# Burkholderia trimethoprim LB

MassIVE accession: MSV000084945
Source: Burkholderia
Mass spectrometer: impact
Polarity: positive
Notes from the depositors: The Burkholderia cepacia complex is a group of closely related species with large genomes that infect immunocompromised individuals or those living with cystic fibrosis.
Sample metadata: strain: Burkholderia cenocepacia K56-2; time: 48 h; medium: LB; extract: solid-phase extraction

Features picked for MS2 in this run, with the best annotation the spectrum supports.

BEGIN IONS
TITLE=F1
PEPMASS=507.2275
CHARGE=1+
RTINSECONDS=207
70.0651 41 C4H8N+
86.0963 15 C5H12N+
110.0712 12 C5H8N3+
116.0706 24 C5H10NO2+
120.0807 31
125.0710 15 C6H9N2O+
136.0756 14 C8H10NO+
153.1024 15 C8H13N2O+
181.0976 34 C9H13N2O2+
217.1330 20 C13H17N2O+
227.1181 36
229.1544 43 C11H21N2O3+
230.1578 9
245.0953 18
245.1277 11 C14H17N2O2+
254.1289 12 C15H16N3O+
255.1127 13
263.1392 17 C14H19N2O3+
300.1702 10 C17H22N3O2+
328.1658 26 C18H22N3O3+
392.1643 23 C19H26N3O4S+
507.2260 100 C24H35N4O6S+ (precursor)
END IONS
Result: Ion C24H35N4O6S+, likely [M+H]+ of C24H34N4O6S; structure open. Likely class: Polypeptides. Estimated probability 0.96.

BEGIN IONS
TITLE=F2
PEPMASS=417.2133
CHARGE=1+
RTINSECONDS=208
70.0650 39 C4H8N+
116.0706 20 C5H10NO2+
120.0807 27
121.0842 2
127.0865 100 C6H11N2O+
128.0898 6
155.0813 70 C7H11N2O2+
156.0844 6
217.1338 4
229.1548 2
263.1390 15 C14H19N2O3+
264.1415 2
274.1549 13 C15H20N3O2+
275.1585 2
302.1495 74 C16H20N3O3+
303.1532 13
417.2126 41 C21H29N4O5+ (precursor)
END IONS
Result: Ion C21H29N4O5+, likely [M+H]+ of C21H28N4O5; structure open. Likely class: Polypeptides. Estimated probability 0.99.
Chance of each structure for C21H28N4O5 [M+H]+: 21% NCC(=O)N1CCCC1C(=O)NC(Cc1ccccc1)C(=O)N1CCCC1C(=O)O (in silico); 79% something else

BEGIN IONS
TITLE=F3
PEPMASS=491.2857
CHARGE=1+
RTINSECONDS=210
70.0650 33 C4H8N+
72.0806 3
116.0709 3
120.0810 4
136.0759 28 C8H10NO+
137.0790 2
183.1493 3
199.1078 2
211.1450 2
229.1194 3
229.1548 100 C11H21N2O3+
230.1581 11
233.1291 3
235.1448 5 C13H19N2O2+
245.1291 5 C14H17N2O2+
263.1394 22 C14H19N2O3+
264.1424 3
279.1339 3
489.2711 8
END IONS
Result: Ion C25H39N4O6+, likely [M+H]+ of C25H38N4O6; structure open. Estimated probability 0.97.
Chance of each structure for C25H38N4O6 [M+H]+: 14% tyrosyl-l-valyl-l-prolyl-l-leucine, CC(C)CC(NC(=O)C1CCCN1C(=O)C(NC(=O)C(N)Cc1ccc(O)cc1)C(C)C)C(=O)O; 4% CCC(C)C(NC(=O)C1CCCN1C(=O)C(NC(=O)C(N)Cc1ccc(O)cc1)C(C)C)C(=O)O (in silico); 82% something else

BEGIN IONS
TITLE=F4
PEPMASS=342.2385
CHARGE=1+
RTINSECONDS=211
70.0650 73 C4H8N+
71.0686 3
86.0967 18 C5H12N+
98.0600 3 C5H8NO+
116.0710 2 C5H10NO2+
120.0811 6
127.0868 15
132.1026 2 C6H14NO2+
155.0817 12
175.1190 5
183.1497 19
184.1523 2
211.1444 25 C11H19N2O2+
212.1468 3
229.1548 100 C11H21N2O3+
230.1577 11
315.1927 3
342.2387 63 C17H32N3O4+ (precursor)
END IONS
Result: diprotin A, C17H31N3O4, [M+H]+, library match (level 2). SMILES CCC(C)C(N)C(=O)N1CCCC1C(=O)NC(C(=O)O)C(C)CC Stereochemistry is not determined. Compound class: Organic acids and derivatives / Carboxylic acids and derivatives.

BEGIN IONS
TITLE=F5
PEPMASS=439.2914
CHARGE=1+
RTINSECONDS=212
70.0649 76 C4H8N+
71.0685 3
86.0964 21 C5H12N+
98.0601 9 C5H8NO+
110.0713 5 C5H8N3+
116.0706 9 C5H10NO2+
126.0546 5 C6H8NO2+
127.0867 5 C6H11N2O+
155.0815 3
156.0771 8 C6H10N3O2+
183.1493 46
184.1531 5
211.1444 43 C11H19N2O2+
212.1473 6
229.1546 100 C11H21N2O3+
230.1578 12
244.1293 4
324.2288 11 C17H30N3O3+
326.2079 28 C16H28N3O4+
327.2112 6
334.1828 6
439.2915 76 C22H39N4O5+ (precursor)
END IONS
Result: Ion C22H39N4O5+, likely [M+H]+ of C22H38N4O5; structure open. Likely class: Polypeptides. Estimated probability 0.97.
Chance of each structure for C22H38N4O5 [M+H]+: 4% CC(C)CC(N)C(=O)N1CCCC1C(=O)N1CCCC1C(=O)NC(CC(C)C)C(=O)O; 4% CCC(C)C(NC(=O)C1CCCN1C(=O)C1CCCN1C(=O)C(N)CC(C)C)C(=O)O (in silico); 3% CCC(C)C(N)C(=O)N1CCCC1C(=O)N1CCCC1C(=O)NC(C(=O)O)C(C)CC (in silico); 3% CCC(C)C(N)C(=O)N1CCCC1C(=O)N1CCCC1C(=O)NC(CC(C)C)C(=O)O (in silico); 86% something else

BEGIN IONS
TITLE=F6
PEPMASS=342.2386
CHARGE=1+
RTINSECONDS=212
70.0650 59 C4H8N+
71.0678 3
86.0965 15 C5H12N+
98.0603 2 C5H8NO+
120.0810 3
127.0869 5
155.0818 5
183.1492 17
211.1441 23 C11H19N2O2+
212.1468 2
229.1546 100 C11H21N2O3+
230.1579 11
342.2387 66 C17H32N3O4+ (precursor)
END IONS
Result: diprotin A, C17H31N3O4, [M+H]+, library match (level 2). SMILES CCC(C)C(N)C(=O)N1CCCC1C(=O)NC(C(=O)O)C(C)CC Isomers are not excluded. Compound class: Carboxylic acids and derivatives.

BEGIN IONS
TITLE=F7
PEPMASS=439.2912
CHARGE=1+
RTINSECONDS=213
70.0650 62 C4H8N+
71.0679 3
86.0964 19 C5H12N+
98.0600 9 C5H8NO+
110.0712 3
116.0705 8 C5H10NO2+
126.0550 5 C6H8NO2+
127.0865 3
155.0826 2
156.0769 5 C6H10N3O2+
183.1492 36
184.1524 4
211.1440 38 C11H19N2O2+
212.1476 5
229.1546 100 C11H21N2O3+
230.1580 10
244.1289 3
324.2290 11 C17H30N3O3+
326.2076 26 C16H28N3O4+
327.2114 4
334.1817 6
439.2914 69 C22H39N4O5+ (precursor)
END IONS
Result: Ion C22H39N4O5+, likely [M+H]+ of C22H38N4O5; structure open. Likely class: Polypeptides. Estimated probability 0.97.
Chance of each structure for C22H38N4O5 [M+H]+: 4% CC(C)CC(N)C(=O)N1CCCC1C(=O)N1CCCC1C(=O)NC(CC(C)C)C(=O)O; 4% CCC(C)C(NC(=O)C1CCCN1C(=O)C1CCCN1C(=O)C(N)CC(C)C)C(=O)O (in silico); 3% CCC(C)C(N)C(=O)N1CCCC1C(=O)N1CCCC1C(=O)NC(C(=O)O)C(C)CC (in silico); 3% CCC(C)C(N)C(=O)N1CCCC1C(=O)N1CCCC1C(=O)NC(CC(C)C)C(=O)O (in silico); 86% something else

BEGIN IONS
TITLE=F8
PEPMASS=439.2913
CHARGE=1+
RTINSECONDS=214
70.0649 65 C4H8N+
71.0681 3
86.0964 17 C5H12N+
98.0604 8 C5H8NO+
110.0712 3
116.0705 8 C5H10NO2+
126.0546 5 C6H8NO2+
155.0824 2
156.0764 4
183.1492 41
184.1534 4
211.1440 39 C11H19N2O2+
212.1466 4
217.1341 2
229.1547 100 C11H21N2O3+
230.1576 10
244.1286 2
324.2278 11 C17H30N3O3+
326.2072 26 C16H28N3O4+
327.2110 4
334.1813 4
439.2908 66 C22H39N4O5+ (precursor)
END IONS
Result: Ion C22H39N4O5+, likely [M+H]+ of C22H38N4O5; structure open. Likely class: Polypeptides. Estimated probability 0.98.
Chance of each structure for C22H38N4O5 [M+H]+: 4% CC(C)CC(N)C(=O)N1CCCC1C(=O)N1CCCC1C(=O)NC(CC(C)C)C(=O)O; 4% CCC(C)C(NC(=O)C1CCCN1C(=O)C1CCCN1C(=O)C(N)CC(C)C)C(=O)O (in silico); 3% CCC(C)C(N)C(=O)N1CCCC1C(=O)N1CCCC1C(=O)NC(C(=O)O)C(C)CC (in silico); 3% CCC(C)C(N)C(=O)N1CCCC1C(=O)N1CCCC1C(=O)NC(CC(C)C)C(=O)O (in silico); 86% something else
